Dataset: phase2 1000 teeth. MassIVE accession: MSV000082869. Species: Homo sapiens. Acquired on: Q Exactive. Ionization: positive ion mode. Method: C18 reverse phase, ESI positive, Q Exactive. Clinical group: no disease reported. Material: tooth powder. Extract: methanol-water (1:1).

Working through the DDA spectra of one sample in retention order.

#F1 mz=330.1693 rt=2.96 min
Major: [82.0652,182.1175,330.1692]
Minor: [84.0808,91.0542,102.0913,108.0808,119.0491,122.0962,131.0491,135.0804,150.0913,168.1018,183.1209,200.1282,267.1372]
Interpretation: Ion C19H24NO4+, likely [M+H]+ of C19H23NO4; structure open.
Fragment ions: m/z 82.0652 C5H8N+; m/z 102.0913 C5H12NO+; m/z 108.0808 C7H10N+; m/z 131.0491 C9H7O+; m/z 135.0804 C9H11O+; m/z 150.0913 C9H12NO+; m/z 168.1018 C9H14NO2+; m/z 182.1175 C10H16NO2+; m/z 200.1282 C10H18NO3+; m/z 330.1692 precursor
Structure candidates for C19H23NO4 [M+H]+, most likely first: Methylecgonine cinnamate, COC(=O)C1C(OC(=O)C=Cc2ccccc2)CC2CCC1N2C 0.49; none of these 0.51

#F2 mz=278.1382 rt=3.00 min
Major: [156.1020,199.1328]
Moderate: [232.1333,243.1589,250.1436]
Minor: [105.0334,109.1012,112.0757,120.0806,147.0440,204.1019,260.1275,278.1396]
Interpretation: Ion C15H20NO4+, likely [M+H]+ of C15H19NO4; structure open.
Fragment ions: m/z 109.1012 C8H13+; m/z 112.0757 C6H10NO+; m/z 147.0440 C9H7O2+; m/z 156.1020 C8H14NO2+; m/z 232.1333 C14H18NO2+ (CH2O2 lost); m/z 250.1436 C14H20NO3+ (CO lost); m/z 260.1275 C15H18NO3+ (H2O lost); m/z 278.1396 precursor

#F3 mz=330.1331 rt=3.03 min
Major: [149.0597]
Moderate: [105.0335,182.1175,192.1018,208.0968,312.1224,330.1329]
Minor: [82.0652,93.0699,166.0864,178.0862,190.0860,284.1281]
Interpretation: Ion C18H20NO5+, likely [M+H]+ of C18H19NO5; structure open.
Fragment ions: m/z 82.0652 C5H8N+; m/z 105.0335 C7H5O+; m/z 149.0597 C9H9O2+; m/z 178.0862 C10H12NO2+; m/z 182.1175 C10H16NO2+; m/z 192.1018 C11H14NO2+; m/z 208.0968 C11H14NO3+; m/z 312.1224 C18H18NO4+ (H2O lost); m/z 330.1329 precursor

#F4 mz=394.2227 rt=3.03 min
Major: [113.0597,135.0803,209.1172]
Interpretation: C21H28O6, seen as [M+NH4]+; assigned to Bisphenol A bis(2,3-dihydroxypropyl) ether, CC(C)(c1ccc(OCC(O)CO)cc1)c1ccc(OCC(O)CO)cc1.
Fragment ions: m/z 113.0597 C6H9O2+; m/z 135.0803 C9H11O+; m/z 209.1172 C12H17O3+ from *C(C)(C)c1ccc(OCC(O)CO)cc1
Structure candidates for C21H28O6 [M+NH4]+, most likely first: Bisphenol A bis(2,3-dihydroxypropyl) ether, CC(C)(c1ccc(OCC(O)CO)cc1)c1ccc(OCC(O)CO)cc1 0.91; none of these 0.09

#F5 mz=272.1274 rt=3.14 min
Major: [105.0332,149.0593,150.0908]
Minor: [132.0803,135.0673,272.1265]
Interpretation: Ion C16H18NO3+, likely [M+H]+ of C16H17NO3; structure open. Class: Benzene and substituted derivatives.
Fragment ions: m/z 105.0332 C7H5O+; m/z 132.0803 C9H10N+; m/z 149.0593 C9H9O2+; m/z 150.0908 C9H12NO+; m/z 272.1265 precursor

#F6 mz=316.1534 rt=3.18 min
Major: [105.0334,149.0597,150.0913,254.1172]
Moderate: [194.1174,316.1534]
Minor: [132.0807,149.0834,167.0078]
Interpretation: Ion C18H22NO4+, likely [M+H]+ of C18H21NO4; structure open.
Fragment ions: m/z 105.0334 C7H5O+; m/z 149.0597 C9H9O2+; m/z 150.0913 C9H12NO+; m/z 194.1174 C11H16NO2+; m/z 254.1172 C16H16NO2+ (C2H6O2 lost); m/z 316.1534 precursor

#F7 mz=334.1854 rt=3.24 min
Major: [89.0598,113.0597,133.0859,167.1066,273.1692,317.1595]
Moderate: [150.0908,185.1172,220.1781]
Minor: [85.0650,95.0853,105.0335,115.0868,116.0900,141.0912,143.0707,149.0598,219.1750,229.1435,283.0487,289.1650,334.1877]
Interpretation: Ion formula C15H28NO7+; adduct and structure open.
Fragment ions: m/z 89.0598 C4H9O2+; m/z 95.0853 C7H11+; m/z 105.0335 C7H5O+; m/z 113.0597 C6H9O2+; m/z 133.0859 C6H13O3+; m/z 143.0707 C7H11O3+; m/z 150.0908 C9H12NO+; m/z 167.1066 C10H15O2+; m/z 185.1172 C10H17O3+; m/z 229.1435 C12H21O4+; m/z 273.1692 C14H25O5+ (CH3NO2 lost); m/z 289.1650 C14H25O6+ (CH3NO lost); m/z 317.1595 C15H25O7+ (NH3 lost); m/z 334.1877 precursor

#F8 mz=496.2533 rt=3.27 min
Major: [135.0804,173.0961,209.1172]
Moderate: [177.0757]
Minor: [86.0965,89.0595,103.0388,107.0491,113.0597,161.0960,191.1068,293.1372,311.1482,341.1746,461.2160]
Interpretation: Ion C25H38NO9+, likely [M+NH4]+ of C25H34O9; structure open. Class: Benzene and substituted derivatives.
Fragment ions: m/z 113.0597 C6H9O2+; m/z 135.0804 C9H11O+; m/z 173.0961 C12H13O+; m/z 177.0757 C7H13O5+; m/z 191.1068 C12H15O2+; m/z 209.1172 C12H17O3+; m/z 311.1482 C16H23O6+; m/z 461.2160 C25H33O8+ (H2O + NH3 lost)

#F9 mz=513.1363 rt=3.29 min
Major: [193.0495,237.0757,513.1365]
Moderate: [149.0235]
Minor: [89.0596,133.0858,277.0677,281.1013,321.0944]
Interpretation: Ion C24H26NaO11+, likely [M+Na]+ of C24H26O11; structure open.
Fragment ions: m/z 89.0596 C4H9O2+; m/z 149.0235 C8H5O3+; m/z 193.0495 C10H9O4+; m/z 237.0757 C12H13O5+; m/z 281.1013 C14H17O6+; m/z 513.1365 precursor

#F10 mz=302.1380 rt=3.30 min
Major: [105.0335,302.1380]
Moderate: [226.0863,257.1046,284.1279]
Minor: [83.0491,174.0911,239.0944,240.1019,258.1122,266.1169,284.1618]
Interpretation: Ion C17H20NO4+, likely [M+H]+ of C17H19NO4; structure open.
Fragment ions: m/z 105.0335 C7H5O+; m/z 174.0911 C11H12NO+; m/z 226.0863 C14H12NO2+ (C3H8O2 lost); m/z 240.1019 C15H14NO2+ (C2H6O2 lost); m/z 257.1046 C15H15NO3+•; m/z 258.1122 C15H16NO3+ (C2H4O lost); m/z 284.1279 C17H18NO3+ (H2O lost); m/z 302.1380 precursor
Structure candidates for C17H19NO4 [M+H]+, most likely first: O=C(Oc1ccc(N(CCO)CCO)cc1)c1ccccc1 (in silico) 0.12; none of these 0.88

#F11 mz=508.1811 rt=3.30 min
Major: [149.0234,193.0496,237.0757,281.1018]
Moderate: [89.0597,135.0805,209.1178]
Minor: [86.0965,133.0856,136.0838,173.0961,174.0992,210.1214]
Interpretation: Ion C24H30NO11+, likely [M+NH4]+ of C24H26O11; structure open.
Fragment ions: m/z 89.0597 C4H9O2+; m/z 133.0856 C6H13O3+; m/z 135.0805 C9H11O+; m/z 149.0234 C8H5O3+; m/z 173.0961 C12H13O+; m/z 193.0496 C10H9O4+; m/z 209.1178 C12H17O3+; m/z 237.0757 C12H13O5+; m/z 281.1018 C14H17O6+

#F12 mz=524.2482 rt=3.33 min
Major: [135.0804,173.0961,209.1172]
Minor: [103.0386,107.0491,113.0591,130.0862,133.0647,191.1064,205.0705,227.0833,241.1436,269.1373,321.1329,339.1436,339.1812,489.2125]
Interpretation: Ion C26H38NO10+, likely [M+NH4]+ of C26H34O10; structure open.
Fragment ions: m/z 107.0491 C7H7O+; m/z 135.0804 C9H11O+; m/z 173.0961 C12H13O+; m/z 191.1064 C12H15O2+; m/z 209.1172 C12H17O3+; m/z 321.1329 C17H21O6+; m/z 339.1436 C17H23O7+

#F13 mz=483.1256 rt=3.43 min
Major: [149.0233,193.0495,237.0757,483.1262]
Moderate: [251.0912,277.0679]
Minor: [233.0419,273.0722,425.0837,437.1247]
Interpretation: Ion C23H24NaO10+, likely [M+Na]+ of C23H24O10; structure open.
Fragment ions: m/z 149.0233 C8H5O3+; m/z 193.0495 C10H9O4+; m/z 237.0757 C12H13O5+; m/z 251.0912 C13H15O5+; m/z 277.0679 C12H14NaO6+; m/z 425.0837 C20H18NaO9+ (C3H6O lost); m/z 483.1262 precursor

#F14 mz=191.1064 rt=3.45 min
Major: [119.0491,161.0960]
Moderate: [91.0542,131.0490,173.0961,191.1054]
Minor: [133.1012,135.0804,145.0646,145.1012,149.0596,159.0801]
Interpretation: Ion formula C12H15O2+; adduct and structure open. May be an in-source fragment.
Fragment ions: m/z 91.0542 C7H7+; m/z 119.0491 C8H7O+ (C4H8O lost); m/z 131.0490 C9H7O+ (C3H8O lost); m/z 145.0646 C10H9O+ (C2H6O lost); m/z 161.0960 C11H13O+ (CH2O lost); m/z 173.0961 C12H13O+ (H2O lost); m/z 191.1054 precursor

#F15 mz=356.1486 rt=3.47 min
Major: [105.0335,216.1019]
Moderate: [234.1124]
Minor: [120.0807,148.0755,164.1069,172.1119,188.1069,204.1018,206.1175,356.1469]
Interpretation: Ion formula C20H22NO5+; adduct and structure open.
Fragment ions: m/z 105.0335 C7H5O+; m/z 172.1119 C12H14N+; m/z 188.1069 C12H14NO+; m/z 206.1175 C12H16NO2+; m/z 216.1019 C13H14NO2+; m/z 234.1124 C13H16NO3+; m/z 356.1469 precursor

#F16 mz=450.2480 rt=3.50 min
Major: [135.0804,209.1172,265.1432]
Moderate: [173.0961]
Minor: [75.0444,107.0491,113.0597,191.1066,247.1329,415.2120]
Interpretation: Ion C24H36NO7+, likely [M+NH4]+ of C24H32O7; structure open.
Fragment ions: m/z 107.0491 C7H7O+; m/z 113.0597 C6H9O2+; m/z 135.0804 C9H11O+; m/z 173.0961 C12H13O+; m/z 209.1172 C12H17O3+; m/z 247.1329 C15H19O3+; m/z 265.1432 C15H21O4+

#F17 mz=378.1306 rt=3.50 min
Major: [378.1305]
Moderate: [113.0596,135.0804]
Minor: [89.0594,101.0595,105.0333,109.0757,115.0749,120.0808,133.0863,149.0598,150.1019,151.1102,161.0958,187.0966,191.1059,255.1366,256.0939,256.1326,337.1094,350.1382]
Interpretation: Ion formula C20H21NNaO5+; adduct and structure open. Another ion of the same compound would help confirm this.
Fragment ions: m/z 101.0595 C5H9O2+; m/z 105.0333 C7H5O+; m/z 113.0596 C6H9O2+; m/z 115.0749 C6H11O2+; m/z 120.0808 C8H10N+; m/z 135.0804 C9H11O+; m/z 149.0598 C9H9O2+; m/z 161.0958 C11H13O+; m/z 187.0966 C9H15O4+; m/z 191.1059 C12H15O2+; m/z 256.0939 C13H15NNaO3+; m/z 256.1326 C16H18NO2+; m/z 378.1305 precursor

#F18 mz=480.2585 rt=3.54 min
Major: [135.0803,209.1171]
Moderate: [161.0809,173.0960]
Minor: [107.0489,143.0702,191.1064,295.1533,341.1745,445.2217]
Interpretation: Ion C25H38NO8+, likely [M+NH4]+ of C25H34O8; structure open.
Fragment ions: m/z 135.0803 C9H11O+; m/z 161.0809 C7H13O4+; m/z 173.0960 C12H13O+; m/z 191.1064 C12H15O2+; m/z 209.1171 C12H17O3+; m/z 295.1533 C16H23O5+; m/z 445.2217 C25H33O7+ (H2O + NH3 lost)

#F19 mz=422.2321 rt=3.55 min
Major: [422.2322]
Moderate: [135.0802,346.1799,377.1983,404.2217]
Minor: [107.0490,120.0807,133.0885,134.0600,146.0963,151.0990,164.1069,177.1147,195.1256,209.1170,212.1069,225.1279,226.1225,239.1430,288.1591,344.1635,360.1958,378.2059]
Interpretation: Ion formula C26H32NO4+; adduct and structure open.
Fragment ions: m/z 107.0490 C7H7O+; m/z 120.0807 C8H10N+; m/z 135.0802 C9H11O+; m/z 146.0963 C10H12N+; m/z 151.0990 C9H13NO+•; m/z 164.1069 C10H14NO+; m/z 209.1170 C12H17O3+; m/z 226.1225 C15H16NO+; m/z 239.1430 C17H19O+; m/z 288.1591 C17H22NO3+; m/z 346.1799 C23H24NO2+ (C3H8O2 lost); m/z 360.1958 C24H26NO2+ (C2H6O2 lost); m/z 377.1983 C24H27NO3+•; m/z 404.2217 C26H30NO3+ (H2O lost); m/z 422.2322 precursor

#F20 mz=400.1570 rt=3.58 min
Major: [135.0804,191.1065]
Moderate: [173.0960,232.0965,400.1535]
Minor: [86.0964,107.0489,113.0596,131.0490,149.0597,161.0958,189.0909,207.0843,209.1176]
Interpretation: Ion C22H26NO4S+, likely [M+H]+ of C22H25NO4S; structure open.
Fragment ions: m/z 107.0489 C7H7O+; m/z 113.0596 C6H9O2+; m/z 131.0490 C9H7O+; m/z 135.0804 C9H11O+; m/z 173.0960 C12H13O+; m/z 189.0909 C12H13O2+; m/z 191.1065 C12H15O2+; m/z 207.0843 C12H15OS+; m/z 232.0965 C13H14NO3+; m/z 400.1535 precursor

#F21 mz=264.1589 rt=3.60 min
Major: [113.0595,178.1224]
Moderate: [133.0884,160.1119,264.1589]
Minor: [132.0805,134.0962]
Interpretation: Ion formula C15H22NO3+; adduct and structure open.
Fragment ions: m/z 113.0595 C6H9O2+; m/z 134.0962 C9H12N+; m/z 160.1119 C11H14N+; m/z 178.1224 C11H16NO+ (C4H6O2 lost); m/z 264.1589 precursor

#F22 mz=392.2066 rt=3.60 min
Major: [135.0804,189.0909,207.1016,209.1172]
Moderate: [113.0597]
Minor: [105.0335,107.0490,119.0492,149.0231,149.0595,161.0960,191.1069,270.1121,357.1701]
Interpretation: Ion C21H30NO6+, likely [M+NH4]+ of C21H26O6; structure open. Class: Benzene and substituted derivatives.
Fragment ions: m/z 105.0335 C7H5O+; m/z 113.0597 C6H9O2+; m/z 135.0804 C9H11O+; m/z 149.0231 C8H5O3+; m/z 149.0595 C9H9O2+; m/z 161.0960 C11H13O+; m/z 189.0909 C12H13O2+; m/z 191.1069 C12H15O2+; m/z 207.1016 C12H15O3+; m/z 209.1172 C12H17O3+; m/z 357.1701 C21H25O5+ (H2O + NH3 lost)
